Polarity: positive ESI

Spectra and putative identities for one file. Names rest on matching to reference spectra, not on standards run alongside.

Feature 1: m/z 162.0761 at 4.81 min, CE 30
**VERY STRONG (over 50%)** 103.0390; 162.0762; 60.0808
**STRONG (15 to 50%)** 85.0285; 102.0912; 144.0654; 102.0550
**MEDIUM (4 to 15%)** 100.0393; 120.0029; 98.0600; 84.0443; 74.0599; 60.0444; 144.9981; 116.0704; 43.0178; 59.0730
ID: The ion is C6H12NO4+.
Peak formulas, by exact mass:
  43.0178: C2H3O+
  60.0444: C2H6NO+
  60.0808: C3H10N+
  74.0599: C3H8NO+
  84.0443: C4H6NO+
  85.0285: C4H5O2+
  98.0600: C5H8NO+
  100.0393: C4H6NO2+
  102.0550: C4H8NO2+
  103.0390: C4H7O3+
  116.0704: C5H10NO2+
  144.0654: C6H10NO3+
  162.0762: precursor
Structure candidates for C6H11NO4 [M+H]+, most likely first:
  3-aminoadipic acid, NC(CCC(=O)O)CC(=O)O, p=0.05
  Aminoadipate, NC(CCCC(=O)O)C(=O)O, p=0.04
  6-amino-4-hydroxy-6-oxohexanoic acid, NC(=O)CC(O)CCC(=O)O, p=0.04
  not listed, p=0.87

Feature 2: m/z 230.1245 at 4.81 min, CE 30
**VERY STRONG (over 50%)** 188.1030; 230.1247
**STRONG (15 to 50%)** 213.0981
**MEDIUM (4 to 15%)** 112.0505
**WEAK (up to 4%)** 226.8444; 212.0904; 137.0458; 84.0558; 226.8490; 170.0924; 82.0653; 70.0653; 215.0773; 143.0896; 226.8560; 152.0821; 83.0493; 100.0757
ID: The ion is C8H16N5O3+.
Peak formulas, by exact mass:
  112.0505: C4H6N3O+
  188.1030: C7H14N3O3+
  213.0981: C8H13N4O3+
  230.1247: precursor

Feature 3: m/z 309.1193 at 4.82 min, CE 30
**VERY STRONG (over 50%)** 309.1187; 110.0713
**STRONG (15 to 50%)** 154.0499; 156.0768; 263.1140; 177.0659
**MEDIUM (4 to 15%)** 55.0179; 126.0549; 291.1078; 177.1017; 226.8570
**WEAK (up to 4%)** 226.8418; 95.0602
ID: Likely formula C13H16N4O5 ([M+H]+, ion C13H17N4O5+).
Peak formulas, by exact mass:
  55.0179: C3H3O+
  95.0602: C5H7N2+
  110.0713: C5H8N3+
  126.0549: C6H8NO2+
  154.0499: C7H8NO3+
  156.0768: C6H10N3O2+
  177.0659: C9H9N2O2+
  177.1017: C10H13N2O+
  263.1140: C12H15N4O3+
  291.1078: C13H15N4O4+
  309.1187: precursor
Structure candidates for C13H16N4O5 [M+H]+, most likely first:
  O=C(CCN1C(=O)CCC1=O)NC(Cc1cnc[nH]1)C(=O)O (in silico), p=0.18
  not listed, p=0.82

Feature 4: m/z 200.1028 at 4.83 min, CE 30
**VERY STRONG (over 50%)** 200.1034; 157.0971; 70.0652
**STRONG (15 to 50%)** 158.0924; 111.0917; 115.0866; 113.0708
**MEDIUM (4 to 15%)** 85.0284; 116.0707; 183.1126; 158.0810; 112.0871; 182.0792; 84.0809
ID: The ion is C8H14N3O3+. Class: Carboxylic acids and derivatives.
Peak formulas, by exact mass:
  70.0652: C4H8N+
  84.0809: C5H10N+
  85.0284: C4H5O2+
  111.0917: C6H11N2+
  112.0871: C5H10N3+
  113.0708: C5H9N2O+
  115.0866: C5H11N2O+
  116.0707: C5H10NO2+
  157.0971: C7H13N2O2+
  158.0810: C7H12NO3+
  158.0924: C6H12N3O2+
  200.1034: precursor

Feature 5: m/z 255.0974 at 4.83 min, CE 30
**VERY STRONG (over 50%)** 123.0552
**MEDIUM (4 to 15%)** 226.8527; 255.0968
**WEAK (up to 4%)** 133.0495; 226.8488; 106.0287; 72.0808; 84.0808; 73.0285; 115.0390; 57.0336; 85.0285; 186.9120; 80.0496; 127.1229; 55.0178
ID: [M]+ of Nicotinamide riboside (C11H15N2O5); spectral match. NC(=O)c1ccc[n+](C2OC(CO)C(O)C2O)c1 No standard was run, so an isomer is possible. Class: Organic oxygen compounds / Organooxygen compounds.
Peak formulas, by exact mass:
  55.0178: C3H3O+
  57.0336: C3H5O+
  73.0285: C3H5O2+
  85.0285: C4H5O2+
  106.0287: C6H4NO+
  115.0390: C5H7O3+
  123.0552: C6H7N2O+
  133.0495: C5H9O4+ (*C1OC(CO)C(O)C1O)
  255.0968: precursor

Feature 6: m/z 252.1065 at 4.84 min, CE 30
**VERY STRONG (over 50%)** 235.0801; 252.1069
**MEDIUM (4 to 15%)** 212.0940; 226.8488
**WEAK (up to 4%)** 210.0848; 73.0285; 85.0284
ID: The ion is C8H15N5NaO3+. This ion alone may not settle the call.
Peak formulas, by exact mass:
  235.0801: C8H12N4NaO3+
  252.1069: precursor

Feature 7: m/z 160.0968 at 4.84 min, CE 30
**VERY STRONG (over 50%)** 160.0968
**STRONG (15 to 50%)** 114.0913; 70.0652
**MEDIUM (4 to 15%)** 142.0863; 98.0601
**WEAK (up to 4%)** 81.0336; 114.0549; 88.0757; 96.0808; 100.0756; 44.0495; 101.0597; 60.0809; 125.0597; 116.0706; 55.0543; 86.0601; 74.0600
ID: The ion is C7H14NO3+. Class: Carboxylic acids and derivatives.
Peak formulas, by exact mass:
  44.0495: C2H6N+
  60.0809: C3H10N+
  70.0652: C4H8N+
  81.0336: C5H5O+
  88.0757: C4H10NO+
  96.0808: C6H10N+
  98.0601: C5H8NO+
  100.0756: C5H10NO+
  101.0597: C5H9O2+
  114.0549: C5H8NO2+
  114.0913: C6H12NO+
  116.0706: C5H10NO2+
  125.0597: C7H9O2+
  142.0863: C7H12NO2+
  160.0968: precursor

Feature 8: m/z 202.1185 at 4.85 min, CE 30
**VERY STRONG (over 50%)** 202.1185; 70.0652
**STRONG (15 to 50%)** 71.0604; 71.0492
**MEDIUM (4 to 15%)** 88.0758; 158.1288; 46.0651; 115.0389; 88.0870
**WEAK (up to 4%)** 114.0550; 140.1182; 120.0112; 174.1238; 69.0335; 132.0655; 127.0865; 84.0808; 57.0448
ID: Level 3: C8H15N3O3 | [M+H]+ | 2-Oxo-5-(3,3-dimethylguanidine-1-yl)pentanoic acid or isomer | CN(C)C(=N)NCCCC(=O)C(=O)O.
Peak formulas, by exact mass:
  69.0335: C4H5O+
  70.0652: C4H8N+
  71.0604: C3H7N2+
  88.0870: C3H10N3+
  114.0550: C5H8NO2+
  115.0389: C5H7O3+
  140.1182: C7H14N3+
  158.1288: C7H16N3O+
  174.1238: C7H16N3O2+
  202.1185: precursor

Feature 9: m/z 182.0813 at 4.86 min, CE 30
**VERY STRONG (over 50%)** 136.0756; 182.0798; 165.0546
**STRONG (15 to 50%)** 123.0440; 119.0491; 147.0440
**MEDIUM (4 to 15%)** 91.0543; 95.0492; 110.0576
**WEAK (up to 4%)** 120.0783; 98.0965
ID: [M+H]+ of Tyrosine (C9H11NO3); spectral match. C(N)(Cc1ccc(O)cc1)C(=O)O Regioisomers cannot be ruled out by MS2. Class: Carboxylic acids and derivatives.
Peak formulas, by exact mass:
  91.0543: C7H7+
  95.0492: C6H7O+
  119.0491: C8H7O+
  123.0440: C7H7O2+
  136.0756: C8H10NO+
  147.0440: C9H7O2+
  165.0546: C9H9O3+
  182.0798: precursor

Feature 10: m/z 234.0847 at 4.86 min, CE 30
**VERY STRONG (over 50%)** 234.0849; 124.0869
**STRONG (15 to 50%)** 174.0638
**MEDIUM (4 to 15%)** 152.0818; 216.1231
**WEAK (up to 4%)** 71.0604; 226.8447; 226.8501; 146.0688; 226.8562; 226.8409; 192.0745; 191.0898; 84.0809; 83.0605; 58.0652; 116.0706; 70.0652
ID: Likely formula C9H13N3O3 ([M+Na]+, ion C9H13N3NaO3+). Class: Carboxylic acids and derivatives.
Peak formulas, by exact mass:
  124.0869: C6H10N3+
  152.0818: C7H10N3O+
  174.0638: C7H9N3NaO+
  234.0849: precursor

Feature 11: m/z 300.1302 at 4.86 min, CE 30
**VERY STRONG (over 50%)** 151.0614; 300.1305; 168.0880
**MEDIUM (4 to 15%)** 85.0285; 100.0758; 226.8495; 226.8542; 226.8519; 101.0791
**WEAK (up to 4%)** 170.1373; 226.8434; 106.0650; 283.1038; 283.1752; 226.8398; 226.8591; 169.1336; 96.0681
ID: Likely formula C11H17N5O5 ([M+H]+, ion C11H18N5O5+).
Peak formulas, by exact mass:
  85.0285: C4H5O2+
  100.0758: C5H10NO+
  151.0614: C6H7N4O+
  168.0880: C6H10N5O+
  300.1305: precursor
Structure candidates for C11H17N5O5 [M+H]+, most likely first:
  CN1c2c(ncn2C2OC(CO)C(O)C2O)C(=O)NC1N, p=0.16
  CC1(N)N=C2C(=NCN2C2OC(CO)C(O)C2O)C(=O)N1, p=0.06
  6-Hydroxymethyladenosine, NC1(CO)N=CN=C2C1=NCN2C1OC(CO)C(O)C1O, p=0.05
  not listed, p=0.73

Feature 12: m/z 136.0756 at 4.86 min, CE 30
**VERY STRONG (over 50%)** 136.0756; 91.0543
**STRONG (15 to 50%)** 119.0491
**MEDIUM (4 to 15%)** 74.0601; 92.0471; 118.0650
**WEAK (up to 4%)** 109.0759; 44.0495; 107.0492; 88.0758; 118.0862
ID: The ion is C8H10NO+. May be an in-source fragment.
Peak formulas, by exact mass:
  44.0495: C2H6N+
  91.0543: C7H7+
  107.0492: C7H7O+
  118.0650: C8H8N+
  119.0491: C8H7O+
  136.0756: precursor

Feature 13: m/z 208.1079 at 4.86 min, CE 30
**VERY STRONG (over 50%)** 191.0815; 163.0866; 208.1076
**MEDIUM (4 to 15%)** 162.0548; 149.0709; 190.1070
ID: Best formula C10H13N3O2 as [M+H]+; not identified further.
Peak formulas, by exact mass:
  149.0709: C8H9N2O+
  162.0548: C9H8NO2+
  163.0866: C9H11N2O+
  191.0815: C10H11N2O2+
  208.1076: precursor

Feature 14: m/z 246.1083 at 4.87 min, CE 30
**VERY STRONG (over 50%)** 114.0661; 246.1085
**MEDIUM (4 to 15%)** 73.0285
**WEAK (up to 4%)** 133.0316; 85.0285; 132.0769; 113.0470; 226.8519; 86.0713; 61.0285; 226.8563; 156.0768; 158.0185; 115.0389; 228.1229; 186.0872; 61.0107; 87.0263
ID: The ion is C9H16N3O5+.
Peak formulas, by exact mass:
  73.0285: C3H5O2+
  114.0661: C4H8N3O+
  246.1085: precursor

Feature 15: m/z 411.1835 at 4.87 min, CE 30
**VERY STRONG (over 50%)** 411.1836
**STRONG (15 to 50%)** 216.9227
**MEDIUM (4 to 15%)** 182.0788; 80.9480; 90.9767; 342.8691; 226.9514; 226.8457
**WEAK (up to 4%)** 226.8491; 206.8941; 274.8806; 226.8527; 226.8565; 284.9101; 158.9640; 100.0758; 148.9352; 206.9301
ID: No confident match or formula.

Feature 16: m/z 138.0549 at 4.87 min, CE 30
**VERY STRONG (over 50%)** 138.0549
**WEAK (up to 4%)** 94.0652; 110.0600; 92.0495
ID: The ion is C7H8NO2+.
Peak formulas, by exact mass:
  92.0495: C6H6N+
  94.0652: C6H8N+
  110.0600: C6H8NO+
  138.0549: precursor

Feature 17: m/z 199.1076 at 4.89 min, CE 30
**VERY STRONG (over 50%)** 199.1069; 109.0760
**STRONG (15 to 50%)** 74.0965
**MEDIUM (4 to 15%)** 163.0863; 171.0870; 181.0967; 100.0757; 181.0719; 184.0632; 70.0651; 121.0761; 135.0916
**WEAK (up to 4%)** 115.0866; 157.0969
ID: The ion is C9H15N2O3+.
Peak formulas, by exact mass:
  70.0651: C4H8N+
  74.0965: C4H12N+
  100.0757: C5H10NO+
  109.0760: C6H9N2+
  115.0866: C5H11N2O+
  121.0761: C7H9N2+
  135.0916: C8H11N2+
  157.0969: C7H13N2O2+
  163.0863: C9H11N2O+
  181.0967: C9H13N2O2+
  199.1069: precursor

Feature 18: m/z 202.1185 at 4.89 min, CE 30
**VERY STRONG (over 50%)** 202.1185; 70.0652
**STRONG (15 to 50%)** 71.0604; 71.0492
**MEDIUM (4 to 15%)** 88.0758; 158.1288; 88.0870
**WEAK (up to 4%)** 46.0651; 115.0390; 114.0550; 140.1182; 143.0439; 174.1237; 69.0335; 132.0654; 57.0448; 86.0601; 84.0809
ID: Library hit: 2-Oxo-5-(3,3-dimethylguanidine-1-yl)pentanoic acid; C8H15N3O3; [M+H]+; CN(C)C(=N)NCCCC(=O)C(=O)O.
Peak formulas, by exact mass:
  69.0335: C4H5O+
  70.0652: C4H8N+
  71.0604: C3H7N2+
  86.0601: C4H8NO+
  88.0870: C3H10N3+
  114.0550: C5H8NO2+
  115.0390: C5H7O3+ (*CCCC(=O)C(=O)O)
  140.1182: C7H14N3+
  158.1288: C7H16N3O+
  174.1237: C7H16N3O2+
  202.1185: precursor

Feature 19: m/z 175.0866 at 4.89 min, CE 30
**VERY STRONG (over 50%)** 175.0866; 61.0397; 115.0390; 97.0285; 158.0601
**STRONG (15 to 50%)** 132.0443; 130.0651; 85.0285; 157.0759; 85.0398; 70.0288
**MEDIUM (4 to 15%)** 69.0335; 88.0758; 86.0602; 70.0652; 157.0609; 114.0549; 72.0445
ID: The ion is C10H11N2O+. May be an in-source fragment.
Peak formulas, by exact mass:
  69.0335: C4H5O+
  70.0288: C3H4NO+
  70.0652: C4H8N+
  72.0445: C3H6NO+
  85.0398: C3H5N2O+
  86.0602: C4H8NO+
  130.0651: C9H8N+
  132.0443: C8H6NO+
  157.0759: C10H9N2+
  158.0601: C10H8NO+
  175.0866: precursor

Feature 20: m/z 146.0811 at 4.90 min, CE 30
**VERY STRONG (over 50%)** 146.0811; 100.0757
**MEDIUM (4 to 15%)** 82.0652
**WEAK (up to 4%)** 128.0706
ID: Likely formula C6H11NO3 ([M+H]+, ion C6H12NO3+). Class: Carboxylic acids and derivatives.
Peak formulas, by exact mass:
  82.0652: C5H8N+
  100.0757: C5H10NO+
  146.0811: precursor
Structure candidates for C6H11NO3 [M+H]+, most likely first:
  CN1CC(O)CC1C(=O)O, p=0.16
  O=C(O)C1CCC(O)CN1, p=0.09
  not listed, p=0.75

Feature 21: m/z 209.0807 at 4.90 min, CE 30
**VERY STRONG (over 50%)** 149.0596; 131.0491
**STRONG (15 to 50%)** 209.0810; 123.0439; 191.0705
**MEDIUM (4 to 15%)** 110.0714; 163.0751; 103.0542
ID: The ion is C11H13O4+.
Peak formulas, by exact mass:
  103.0542: C8H7+
  123.0439: C7H7O2+
  131.0491: C9H7O+
  149.0596: C9H9O2+
  163.0751: C10H11O2+
  191.0705: C11H11O3+
  209.0810: precursor

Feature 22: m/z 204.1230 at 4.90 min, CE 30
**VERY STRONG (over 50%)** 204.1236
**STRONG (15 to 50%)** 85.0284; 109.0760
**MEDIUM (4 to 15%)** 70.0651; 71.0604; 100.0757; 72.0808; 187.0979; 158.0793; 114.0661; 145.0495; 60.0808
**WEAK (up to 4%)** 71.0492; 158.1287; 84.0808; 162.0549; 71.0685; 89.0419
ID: The ion is C9H18NO4+.
Peak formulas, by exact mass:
  60.0808: C3H10N+
  70.0651: C4H8N+
  71.0492: C4H7O+
  72.0808: C4H10N+
  84.0808: C5H10N+
  85.0284: C4H5O2+
  100.0757: C5H10NO+
  145.0495: C6H9O4+
  204.1236: precursor

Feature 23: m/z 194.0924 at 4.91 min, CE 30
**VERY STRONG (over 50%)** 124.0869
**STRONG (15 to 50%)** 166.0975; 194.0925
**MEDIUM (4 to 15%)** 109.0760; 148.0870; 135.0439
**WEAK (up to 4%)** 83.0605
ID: The ion is C9H12N3O2+. Class: Carboxylic acids and derivatives.
Peak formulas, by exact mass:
  109.0760: C6H9N2+
  124.0869: C6H10N3+
  135.0439: C8H7O2+
  148.0870: C8H10N3+
  166.0975: C8H12N3O+
  194.0925: precursor

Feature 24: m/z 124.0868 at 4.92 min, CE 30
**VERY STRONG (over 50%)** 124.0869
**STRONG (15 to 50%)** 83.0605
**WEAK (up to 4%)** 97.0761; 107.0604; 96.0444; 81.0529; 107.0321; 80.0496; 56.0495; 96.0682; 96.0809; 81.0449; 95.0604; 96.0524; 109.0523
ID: The ion is C6H10N3+. May be an in-source fragment of 23.
Peak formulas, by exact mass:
  56.0495: C3H6N+
  80.0496: C5H6N+
  81.0449: C4H5N2+
  83.0605: C4H7N2+
  95.0604: C5H7N2+
  97.0761: C5H9N2+
  107.0604: C6H7N2+
  124.0869: precursor

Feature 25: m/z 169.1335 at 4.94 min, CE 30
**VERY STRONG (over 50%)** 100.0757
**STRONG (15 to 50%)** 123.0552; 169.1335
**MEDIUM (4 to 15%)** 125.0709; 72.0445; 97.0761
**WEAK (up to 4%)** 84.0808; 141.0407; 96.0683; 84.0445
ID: The ion is C9H17N2O+.
Peak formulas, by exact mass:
  72.0445: C3H6NO+
  97.0761: C5H9N2+
  100.0757: C5H10NO+
  125.0709: C6H9N2O+
  169.1335: precursor

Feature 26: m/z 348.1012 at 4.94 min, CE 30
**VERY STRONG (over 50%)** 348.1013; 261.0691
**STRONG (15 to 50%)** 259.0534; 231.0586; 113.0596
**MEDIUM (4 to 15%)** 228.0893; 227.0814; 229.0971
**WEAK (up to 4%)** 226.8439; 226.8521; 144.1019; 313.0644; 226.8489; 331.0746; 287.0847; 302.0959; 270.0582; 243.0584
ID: Ion formula probably C16H18N3O4S+.
Peak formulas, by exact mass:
  113.0596: C6H9O2+
  227.0814: C13H11N2O2+
  228.0893: C13H12N2O2+•
  229.0971: C13H13N2O2+
  231.0586: C12H11N2OS+
  259.0534: C13H11N2O2S+
  261.0691: C13H13N2O2S+
  287.0847: C15H15N2O2S+
  302.0959: C15H16N3O2S+
  313.0644: C16H13N2O3S+
  331.0746: C16H15N2O4S+
  348.1013: precursor

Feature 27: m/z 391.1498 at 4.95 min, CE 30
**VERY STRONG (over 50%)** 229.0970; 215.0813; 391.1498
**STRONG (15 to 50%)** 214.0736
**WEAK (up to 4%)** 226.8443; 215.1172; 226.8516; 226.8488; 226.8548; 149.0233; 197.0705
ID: Likely formula C19H22N2O7 ([M+H]+, ion C19H23N2O7+).
Peak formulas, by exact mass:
  214.0736: C12H10N2O2+•
  215.0813: C12H11N2O2+
  229.0970: C13H13N2O2+
  391.1498: precursor
Structure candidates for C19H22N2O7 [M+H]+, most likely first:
  COc1ccc2c([nH]c3c(C)nccc32)c1OC1OC(CO)C(O)C(O)C1O, p=0.49
  not listed, p=0.51

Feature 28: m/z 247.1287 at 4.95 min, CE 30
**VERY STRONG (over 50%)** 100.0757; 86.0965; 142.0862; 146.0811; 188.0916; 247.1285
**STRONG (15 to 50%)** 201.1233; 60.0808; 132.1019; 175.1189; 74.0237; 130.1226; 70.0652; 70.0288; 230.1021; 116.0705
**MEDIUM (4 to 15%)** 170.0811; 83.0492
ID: Likely formula C10H18N2O5 ([M+H]+, ion C10H19N2O5+).
Peak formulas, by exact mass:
  60.0808: C3H10N+
  70.0288: C3H4NO+
  70.0652: C4H8N+
  74.0237: C2H4NO2+
  83.0492: C5H7O+
  86.0965: C5H12N+
  100.0757: C5H10NO+
  116.0705: C5H10NO2+
  130.1226: C7H16NO+
  132.1019: C6H14NO2+
  142.0862: C7H12NO2+
  146.0811: C6H12NO3+
  170.0811: C8H12NO3+
  188.0916: C8H14NO4+
  201.1233: C9H17N2O3+
  230.1021: C10H16NO5+
  247.1285: precursor

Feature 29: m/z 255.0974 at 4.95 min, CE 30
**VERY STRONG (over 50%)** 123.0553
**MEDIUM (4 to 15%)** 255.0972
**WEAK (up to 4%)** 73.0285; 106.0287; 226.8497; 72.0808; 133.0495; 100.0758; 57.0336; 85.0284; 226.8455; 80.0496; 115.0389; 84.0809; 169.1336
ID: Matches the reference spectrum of Nicotinamide riboside. Formula C11H15N2O5, ion [M]+, structure NC(=O)c1ccc[n+](C2OC(CO)C(O)C2O)c1. (Organic oxygen compounds / Organooxygen compounds).
Peak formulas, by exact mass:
  57.0336: C3H5O+
  73.0285: C3H5O2+
  85.0284: C4H5O2+
  115.0389: C5H7O3+
  123.0553: C6H7N2O+
  133.0495: C5H9O4+ (*C1OC(CO)C(O)C1O)
  255.0972: precursor
